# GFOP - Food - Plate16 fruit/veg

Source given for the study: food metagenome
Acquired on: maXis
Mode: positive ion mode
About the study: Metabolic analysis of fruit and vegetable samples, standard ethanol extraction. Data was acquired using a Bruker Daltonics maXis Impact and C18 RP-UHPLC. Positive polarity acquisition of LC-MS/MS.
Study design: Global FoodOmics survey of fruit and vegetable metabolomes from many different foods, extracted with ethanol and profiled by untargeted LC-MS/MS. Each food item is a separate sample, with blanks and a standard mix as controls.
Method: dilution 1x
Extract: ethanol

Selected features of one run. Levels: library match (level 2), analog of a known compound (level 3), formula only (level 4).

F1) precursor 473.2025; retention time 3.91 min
{97.029, 1871} C5H5O2+, {121.064, 3152} C8H9O+, {127.038, 7666} C6H7O3+, {137.096, 2147} C9H13O+, {145.049, 2236} C6H9O4+, {149.096, 10000} C10H13O+, {167.105, 3022}, {427.195, 5293} C21H31O9+ (loss of CH2O2), {471.187, 5312}, {471.211, 4570}
Assignment: The ion is C22H33O11+.

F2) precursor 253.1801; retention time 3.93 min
{107.049, 3816} C7H7O+ (loss of C8H18O2), {111.080, 4514} C7H11O+ (loss of C8H14O2), {119.085, 2903} C9H11+ (loss of C6H14O3), {133.101, 2935} C10H13+ (loss of C5H12O3), {135.080, 2493} C9H11O+ (loss of C6H14O2), {147.080, 2439}, {165.091, 3645} C10H13O2+ (loss of C5H12O), {177.127, 10000} C12H17O+ (loss of C3H8O2), {189.127, 4058} C13H17O+ (loss of C2H8O2), {235.170, 5000} C15H23O2+ (loss of H2O)
Assignment: The ion is C15H25O3+.

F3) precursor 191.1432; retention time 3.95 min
{91.054, 5449} C7H7+ (loss of C6H12O), {105.069, 5869} C8H9+ (loss of C5H10O), {107.085, 6421} C8H11+ (loss of C5H8O), {119.085, 4492} C9H11+ (loss of C4H8O), {121.065, 4124} C8H9O+ (loss of C5H10), {133.065, 3777} C9H9O+ (loss of C4H10), {135.081, 4543} C9H11O+ (loss of C4H8), {143.085, 5781} C11H11+ (loss of C2H8O), {161.097, 10000} C11H13O+ (loss of C2H6), {191.143, 4326} precursor
Assignment: The ion is C13H19O+.

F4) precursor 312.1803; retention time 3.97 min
{81.070, 1521} C6H9+, {95.086, 1729} C7H11+, {128.033, 1339} C5H6NO3+ (loss of C11H20O2), {137.132, 8706} C10H17+ (loss of C6H9NO5), {140.033, 2451} C6H6NO3+ (loss of C10H20O2), {158.045, 2307} C6H8NO4+ (loss of C10H18O), {166.159, 3179} C11H20N+ (loss of C5H6O5), {176.055, 1611} C6H10NO5+ (loss of C10H16), {188.055, 1044} C7H10NO5+ (loss of C9H16), {312.181, 10000} precursor
Assignment: The ion is C16H26NO5+.

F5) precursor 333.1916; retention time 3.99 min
{85.028, 515} C4H5O2+, {93.070, 1318} C7H9+, {95.086, 1259} C7H11+, {107.085, 4392} C8H11+, {127.039, 544} C6H7O3+, {135.117, 10000} C10H15+ (loss of C6H14O7), {136.119, 983}, {153.127, 6133} C10H17O+ (loss of C6H12O6), {154.132, 523}, {171.138, 915} C10H19O2+ (loss of C6H10O5)
Assignment: C16H29O7+; most likely C16H28O7 as [M+H]+. No structure assigned. Class: Prenol lipids.

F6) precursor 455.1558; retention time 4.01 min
{97.028, 328}, {127.039, 911} C6H7O3+, {133.027, 277}, {133.102, 328}, {137.060, 337}, {145.049, 479} C6H9O4+, {179.071, 388}, {193.050, 10000} C10H9O4+, {194.052, 1066}, {453.210, 303}
Assignment: C21H27O11+; most likely C21H26O11 as [M+H]+. No structure assigned.

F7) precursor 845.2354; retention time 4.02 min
{127.039, 858} C6H7O3+, {145.050, 417} C6H9O4+, {271.081, 366}, {312.180, 1230}, {313.184, 264}, {375.107, 1301} C19H19O8+, {376.112, 280}, {377.087, 10000} C18H17O9+, {378.090, 2079}, {379.094, 362}
Assignment: The ion is C36H45O23+.

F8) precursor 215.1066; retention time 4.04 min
{128.062, 3687} C10H8+•, {129.069, 3289} C10H9+ (loss of C4H6O2), {141.069, 4521} C11H9+ (loss of C3H6O2), {152.061, 3469} C12H8+•, {153.070, 10000} C12H9+ (loss of C2H6O2), {154.077, 7808} C12H10+•, {178.077, 4753} C14H10+•, {179.085, 3821} C14H11+ (loss of 2 H2O), {181.065, 9673} C13H9O+ (loss of CH6O), {182.072, 5259} C13H10O+•
Assignment: The ion is C14H15O2+.

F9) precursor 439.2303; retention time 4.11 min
{201.037, 820} C6H10NaO6+, {203.052, 811} C6H12NaO6+, {258.112, 779}, {259.126, 188}, {259.167, 638} C15H24NaO2+ (loss of C6H12O6), {261.184, 1350} C17H25O2+ (loss of C4H11NaO6), {262.186, 205}, {274.065, 251}, {339.144, 230}, {439.231, 10000}
Assignment: C21H36NaO8+; most likely C21H36O8 as [M+Na]+. No structure assigned.

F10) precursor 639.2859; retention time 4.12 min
{103.039, 1843} C4H7O3+, {127.039, 10000} C6H7O3+, {145.049, 8232} C6H9O4+, {163.060, 2180} C6H11O5+, {187.060, 2385} C8H11O5+, {205.071, 2114} C8H13O6+, {271.082, 3547} C12H15O7+, {289.092, 2551} C12H17O8+, {415.124, 1584}, {433.134, 1769} C18H25O12+
Assignment: C28H47O16+; most likely C28H46O16 as [M+H]+. No structure assigned. Class: Saccharolipids.

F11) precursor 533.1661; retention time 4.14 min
{137.059, 2739} C8H9O2+, {138.063, 283}, {179.070, 6929} C10H11O3+, {180.074, 798}, {187.060, 301}, {193.050, 10000} C10H9O4+, {194.053, 1179}, {207.066, 214}
Assignment: The ion is C26H29O12+. Class: Coumarins and derivatives.

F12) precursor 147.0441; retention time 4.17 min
{65.039, 776} C5H5+ (loss of C4H2O2), {91.055, 10000} C7H7+ (loss of C2O2), {93.072, 403}, {105.045, 600}, {105.070, 1210}, {115.056, 444}, {119.050, 3772} C8H7O+ (loss of CO), {128.063, 540}, {129.049, 469}, {147.048, 600}
Assignment: The ion is C9H7O2+. May be an in-source fragment.

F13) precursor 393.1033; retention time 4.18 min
{81.032, 1194}, {85.027, 1200}, {97.028, 1400} C5H5O2+, {99.043, 3069} C5H7O2+, {103.039, 2212} C4H7O3+, {109.029, 5801} C6H5O2+, {127.039, 10000} C6H7O3+, {128.043, 963}, {145.049, 2368} C6H9O4+, {159.028, 1175} C6H7O5+
Assignment: The ion is C15H21O12+.

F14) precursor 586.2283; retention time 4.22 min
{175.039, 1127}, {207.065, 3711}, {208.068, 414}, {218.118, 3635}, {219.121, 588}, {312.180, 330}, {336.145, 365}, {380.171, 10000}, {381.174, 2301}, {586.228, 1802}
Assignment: No annotation.

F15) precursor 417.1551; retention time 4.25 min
{145.065, 541} C10H9O+, {153.126, 278}, {167.070, 10000} C9H11O3+, {168.073, 1046}, {173.060, 2019} C11H9O2+, {181.050, 2473} C9H9O4+, {205.086, 517} C12H13O3+, {233.082, 460}, {387.145, 534} C21H23O7+ (loss of CH2O), {417.155, 559} precursor
Assignment: The ion is C22H25O8+. Class: Furanoid lignans.
Candidates for C22H26O9 [M+H-H2O]+, with the chance of each: Ciwujiatone, COc1cc(C(=O)C2COC(c3cc(OC)c(O)c(OC)c3)C2CO)cc(OC)c1O, p=34%; something else, p=66%

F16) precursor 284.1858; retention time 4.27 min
{137.133, 1172} C10H17+ (loss of C5H9NO4), {138.092, 974} C8H12NO+ (loss of C7H14O3), {178.158, 1174} C12H20N+ (loss of C3H6O4), {206.155, 2717} C13H20NO+ (loss of C2H6O3), {224.165, 10000} C13H22NO2+ (loss of C2H4O2), {225.169, 1409}, {245.032, 1262}, {248.164, 1700} C15H22NO2+ (loss of 2 H2O), {266.176, 1566} C15H24NO3+ (loss of H2O), {284.186, 3262} precursor
Assignment: The ion is C15H26NO4+.

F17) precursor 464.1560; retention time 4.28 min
{121.101, 320}, {145.061, 246}, {145.102, 288}, {199.084, 267}, {269.070, 418}, {287.080, 1738}, {288.083, 313}, {302.102, 10000} C16H16NO5+ (loss of C6H10O5), {303.105, 2163}, {464.156, 694} precursor
Assignment: C22H26NO10+; most likely C22H25NO10 as [M+H]+. No structure assigned. Class: Quinolines and derivatives.

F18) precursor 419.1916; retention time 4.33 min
{85.029, 3328} C4H5O2+, {97.029, 2705} C5H5O2+, {105.018, 2964} C3H5O4+, {107.085, 4792} C8H11+, {109.028, 2517} C6H5O2+, {127.039, 10000} C6H7O3+, {135.116, 7583} C10H15+, {145.049, 5591} C6H9O4+, {153.128, 4231} C10H17O+, {159.029, 4897} C6H7O5+
Assignment: C19H31O10+; most likely C19H30O10 as [M+H]+. No structure assigned.
Candidates for C19H30O10 [M+H]+, with the chance of each: CC(C)C1=CC(OC2OC(COC(=O)CC(=O)O)C(O)C(O)C2O)C(C)(O)CC1, p=9%; CC(C)C1=C(OC2OC(COC(=O)CC(=O)O)C(O)C(O)C2O)CC(C)(O)CC1, p=5%; something else, p=86%

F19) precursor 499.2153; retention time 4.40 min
{347.096, 154}, {355.173, 662}, {389.148, 185}, {397.187, 246}, {437.215, 1852} C21H34NaO8+ (loss of CH2O3), {438.218, 464}, {439.194, 735} C20H32NaO9+ (loss of C2H4O2), {440.199, 176}, {481.204, 235} C22H34NaO10+ (loss of H2O), {499.215, 10000} precursor
Assignment: C22H36NaO11+; most likely C22H36O11 as [M+Na]+. No structure assigned. Class: Saccharolipids.
Candidates for C22H36O11 [M+Na]+, with the chance of each: CC(O)(CC(=O)O)CC(=O)OCC1OC(OC2CC3C(O)CC2(C)C3(C)C)C(O)C(O)C1O, p=21%; something else, p=79%

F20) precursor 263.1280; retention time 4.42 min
{131.049, 527} C9H7O+ (loss of C6H12O3), {143.086, 533} C11H11+ (loss of C4H8O4), {147.044, 1310} C9H7O2+ (loss of C6H12O2), {149.060, 2098} C9H9O2+ (loss of C6H10O2), {161.060, 5112} C10H9O2+ (loss of C5H10O2), {171.081, 1295} C12H11O+ (loss of C3H8O3), {188.083, 593}, {203.107, 10000} C13H15O2+ (loss of C2H4O2), {204.110, 977}, {218.190, 571}
Assignment: The ion is C15H19O4+.

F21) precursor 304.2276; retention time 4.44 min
{81.071, 1276} C6H9+, {95.085, 911} C7H11+, {119.050, 793} C8H7O+ (loss of C11H23NO), {121.065, 640} C8H9O+ (loss of C11H21NO), {135.068, 998}, {148.076, 804} C9H10NO+ (loss of C10H20O), {150.091, 10000} C9H12NO+ (loss of C10H18O), {168.174, 594} C11H22N+ (loss of C8H8O2), {286.217, 2798} C19H28NO+ (loss of H2O), {304.227, 6084} precursor
Assignment: The ion is C19H30NO2+.

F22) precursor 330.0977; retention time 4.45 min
{269.068, 684}, {272.054, 1417}, {286.070, 1118} C15H12NO5+ (loss of C2H4O), {297.065, 837}, {300.051, 4861} C15H10NO6+ (loss of C2H6), {301.053, 920}, {314.067, 3008}, {315.074, 10000} C16H13NO6+•, {316.077, 1646}, {330.099, 4546} precursor
Assignment: C17H16NO6+; most likely C17H15NO6 as [M+H]+. No structure assigned. Class: Quinolines and derivatives.
Candidates for C17H15NO6 [M+H]+, with the chance of each: COc1c2c(cc3c1c(=O)c1ccc(O)c(OC)c1n3C)OCO2, p=24%; something else, p=76%

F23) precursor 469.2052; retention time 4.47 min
{127.039, 918} C6H7O3+, {141.053, 337} C5H10NaO3+, {145.050, 423} C6H9O4+, {309.134, 351} C16H21O6+ (loss of C5H13NaO4), {351.142, 1486} C16H24NaO7+ (loss of C5H10O3), {352.148, 403}, {369.153, 3979} C18H25O8+ (loss of C3H9NaO2), {370.156, 752}, {451.192, 288} C21H32NaO9+ (loss of H2O), {469.205, 10000} precursor
Assignment: C21H34NaO10+; most likely C21H34O10 as [M+Na]+. No structure assigned.

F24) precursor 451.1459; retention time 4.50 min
{85.028, 1442} C4H5O2+, {97.028, 1575} C5H5O2+, {99.044, 1667} C5H7O2+, {103.038, 1083} C4H7O3+, {109.029, 2659} C6H5O2+, {127.039, 10000} C6H7O3+, {145.048, 2322}, {187.060, 1775} C8H11O5+, {288.086, 1120}, {391.100, 1475}
Assignment: The ion is C18H27O13+.

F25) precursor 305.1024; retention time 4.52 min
{131.049, 303} C9H7O+ (loss of C7H10O5), {147.044, 1447} C9H7O2+ (loss of C7H10O4), {159.044, 620} C10H7O2+ (loss of C6H10O4), {175.038, 312} C10H7O3+ (loss of C6H10O3), {203.034, 10000} C11H7O4+ (loss of C5H10O2), {204.038, 1049}, {305.103, 776} precursor
Assignment: Putatively Oxypeucedanin (C16H16O6, [M+H]+): CC(C)(O)C(O)COc1c2ccoc2cc2oc(=O)ccc12. (Phenylpropanoids and polyketides > Coumarins and derivatives)

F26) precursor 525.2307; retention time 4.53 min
{259.166, 1370} C15H24NaO2+, {261.184, 2976} C17H25O2+, {277.176, 3225} C15H26NaO3+, {287.036, 1736} C9H12NaO9+, {289.053, 3113} C9H14NaO9+, {439.234, 1205}, {481.240, 4702} C23H38NaO9+ (loss of CO2), {482.245, 1316}, {523.287, 1798}, {525.232, 10000} precursor
Assignment: C24H38NaO11+; most likely C24H38O11 as [M+Na]+. No structure assigned.

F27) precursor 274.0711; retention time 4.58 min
{203.058, 375} C11H9NO3+•, {214.050, 137} C12H8NO3+ (loss of C2H4O2), {228.065, 269} C13H10NO3+ (loss of CH2O2), {230.045, 234} C12H8NO4+ (loss of C2H4O), {231.053, 3062} C12H9NO4+•, {232.056, 371}, {256.060, 235} C14H10NO4+ (loss of H2O), {259.048, 1069} C13H9NO5+•, {260.051, 137}, {274.071, 10000} precursor
Assignment: C14H12NO5+; most likely C14H11NO5 as [M+H]+. No structure assigned.

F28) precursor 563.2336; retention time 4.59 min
{103.039, 1410} C4H7O3+, {109.029, 1871} C6H5O2+, {127.039, 10000} C6H7O3+, {135.118, 1345} C10H15+, {145.050, 2725} C6H9O4+, {213.039, 2076} C9H9O6+, {231.050, 2815} C9H11O7+, {273.062, 1101}, {291.072, 1172} C11H15O9+, {375.094, 1538}
Assignment: C25H39O14+; most likely C25H38O14 as [M+H]+. No structure assigned.

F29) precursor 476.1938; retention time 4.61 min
{168.080, 210} C12H10N+, {185.107, 6382} C12H13N2+, {186.111, 966}, {213.102, 10000} C13H13N2O+, {214.106, 1855}, {228.077, 1373} C12H10N3O2+, {229.080, 220}, {240.077, 395} C13H10N3O2+, {440.173, 373} C25H22N5O3+ (loss of 2 H2O)
Assignment: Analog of Scequinadoline I (CC(C)C1(O)NC(=O)C(CC2(O)c3ccccc3N3C(=O)C(C)(C)NC32)n2c1nc1ccccc1c2=O); mass difference -28.0313, -C2H4. That gives C25H25N5O5 ([M+H]+). The formula is firmer than the structure.

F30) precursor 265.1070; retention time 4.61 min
{115.054, 2593} C9H7+ (loss of C5H10O5), {117.070, 2878} C9H9+ (loss of C5H8O5), {145.064, 10000} C10H9O+ (loss of C4H8O4), {155.059, 2773}, {156.057, 2842} C11H8O+•, {173.060, 7373} C11H9O2+ (loss of C3H8O3), {190.062, 9780} C11H10O3+•, {202.062, 1191} C12H10O3+•, {205.085, 1576} C12H13O3+ (loss of C2H4O2), {217.086, 4197} C13H13O3+ (loss of CH4O2)
Assignment: The ion is C14H17O5+.
Candidates, with the chance of each: COC(=O)C=CC=Cc1cc(OC)c(O)c(OC)c1 as [M+H]+, p=6%; COc1cc(C2OCC3C(O)OCC23)cc(OC)c1O as [M+H-H2O]+, p=5%; something else, p=89%

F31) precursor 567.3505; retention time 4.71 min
{224.103, 2729} C10H14N3O3+, {242.114, 7407} C10H16N3O4+, {327.203, 7554} C15H27N4O4+, {355.198, 10000} C16H27N4O5+, {356.201, 2031}, {426.272, 2338}, {454.266, 5581} C21H36N5O6+ (loss of C6H11NO), {455.269, 1586}, {539.356, 2107} C26H47N6O6+ (loss of CO), {567.350, 3076} precursor
Assignment: C27H47N6O7+; most likely C27H46N6O7 as [M+H]+. No structure assigned. Class: Carboxylic acids and derivatives.
Candidates for C27H46N6O7 [M+H]+, with the chance of each: Cyclo(glycylleucylvalylleucylprolylseryl), CC(C)CC1N=C(O)C(C(C)C)N=C(O)C(CC(C)C)N=C(O)CN=C(O)C(CO)N=C(O)C2CCCN2C1=O, p=9%; CCC(C)C1NC(=O)CNC(=O)C(CO)NC(=O)C2CCCN2C(=O)C(C(C)CC)NC(=O)C(C(C)C)NC1=O (in silico), p=6%; something else, p=85%

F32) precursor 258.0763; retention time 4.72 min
{187.063, 489}, {215.058, 1569} C12H9NO3+•, {216.063, 556}, {230.081, 613} C13H12NO3+ (loss of CO), {243.053, 10000} C13H9NO4+•, {244.056, 1125}, {258.076, 8628} precursor
Assignment: C14H12NO4+; most likely C14H11NO4 as [M+H]+. No structure assigned.

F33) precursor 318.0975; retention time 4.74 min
{242.045, 950} C13H8NO4+ (loss of C3H8O2), {246.040, 3079} C12H8NO5+ (loss of C4H8O), {247.043, 411}, {260.055, 928} C13H10NO5+ (loss of C3H6O), {285.063, 275}, {288.051, 5449} C14H10NO6+ (loss of C2H6), {289.055, 797}, {303.074, 10000} C15H13NO6+•, {304.077, 1379}, {318.098, 2288} precursor
Assignment: C16H16NO6+; most likely C16H15NO6 as [M+H]+. No structure assigned.

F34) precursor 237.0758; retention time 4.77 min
{178.027, 891}, {179.033, 1484} C9H7O4+ (loss of C3H6O), {191.034, 2795} C10H7O4+ (loss of C2H6O), {193.049, 4976} C10H9O4+ (loss of C2H4O), {194.054, 620}, {207.029, 10000} C10H7O5+ (loss of C2H6), {208.032, 797}, {221.044, 1181} C11H9O5+ (loss of CH4), {222.052, 4431} C11H10O5+•, {237.076, 2681} precursor
Assignment: C12H13O5+; most likely C12H12O5 as [M+H]+. No structure assigned. Class: Coumarins and derivatives.
Candidates for C12H12O5 [M+H]+, with the chance of each: 5,7,8-Trimethoxycoumarin, COc1cc(OC)c2ccc(=O)oc2c1OC, p=26%; 5,6,7-Trimethoxycoumarin, COc1cc2oc(=O)ccc2c(OC)c1OC, p=14%; 5,6,7-trimethoxyisochromen-1-one, COc1cc2c(=O)occc2c(OC)c1OC, p=3%; something else, p=57%

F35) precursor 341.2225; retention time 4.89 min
{130.064, 2260}, {132.081, 1215} C9H10N+, {137.132, 1068} C10H17+, {144.081, 1752} C10H10N+ (loss of C11H19NO2), {146.060, 7100} C9H8NO+ (loss of C12H21NO), {164.143, 1205} C11H18N+ (loss of C10H11NO2), {188.071, 10000} C11H10NO2+ (loss of C10H19N), {210.149, 1782} C12H20NO2+ (loss of C9H9N), {267.242, 1516}, {341.222, 1565} precursor
Assignment: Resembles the [M+H]+ spectrum of *NC(Cc1c[nH]c2ccccc12)C(=O)O with * = one 10:1 alkyl chain (m/z 343.2380); the precursor differs by -H2. That gives C21H28N2O2 ([M+H]+). The scaffold is a hypothesis.

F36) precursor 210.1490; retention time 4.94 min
{85.065, 5527} C5H9O+ (loss of C7H11NO), {95.085, 10000} C7H11+ (loss of C5H9NO2), {107.085, 7349} C8H11+ (loss of C4H9NO2), {121.100, 5107} C9H13+ (loss of C3H7NO2), {149.132, 6943} C11H17+ (loss of CH3NO2), {164.144, 9878} C11H18N+ (loss of CH2O2), {165.128, 9023} C11H17O+ (loss of CH3NO), {168.138, 5312} C10H18NO+ (loss of C2H2O), {182.155, 6987}, {210.150, 4690} precursor
Assignment: The ion is C12H20NO2+.

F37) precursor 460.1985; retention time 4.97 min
{183.092, 471} C12H11N2+, {185.108, 8291} C12H13N2+, {186.111, 1161}, {211.086, 2910} C13H11N2O+, {212.089, 531}, {213.102, 10000} C13H13N2O+, {214.106, 1765}, {230.092, 2544} C12H12N3O2+, {231.095, 409}, {442.187, 761} C25H24N5O3+ (loss of H2O)
Assignment: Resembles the [M+H-H2O]+ spectrum of Scequinadoline I (CC(C)C1(O)NC(=O)C(CC2(O)c3ccccc3N3C(=O)C(C)(C)NC32)n2c1nc1ccccc1c2=O, m/z 486.2136); the precursor differs by -C2H2. Ion formula C25H26N5O4+. Treat the relationship as a lead only.

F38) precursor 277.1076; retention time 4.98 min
{91.055, 302}, {119.049, 615} C8H7O+ (loss of C7H10O4), {147.044, 2983} C9H7O2+ (loss of C6H10O3), {148.048, 301}, {149.059, 1069} C9H9O2+ (loss of C6H8O3), {175.039, 859} C10H7O3+ (loss of C5H10O2), {177.054, 756} C10H9O3+ (loss of C5H8O2), {193.049, 547} C10H9O4+ (loss of C5H8O), {205.050, 10000} C11H9O4+ (loss of C4H8O), {206.053, 1043}
Assignment: C15H17O5+; most likely C15H16O5 as [M+H]+. No structure assigned. Class: Coumarins and derivatives.
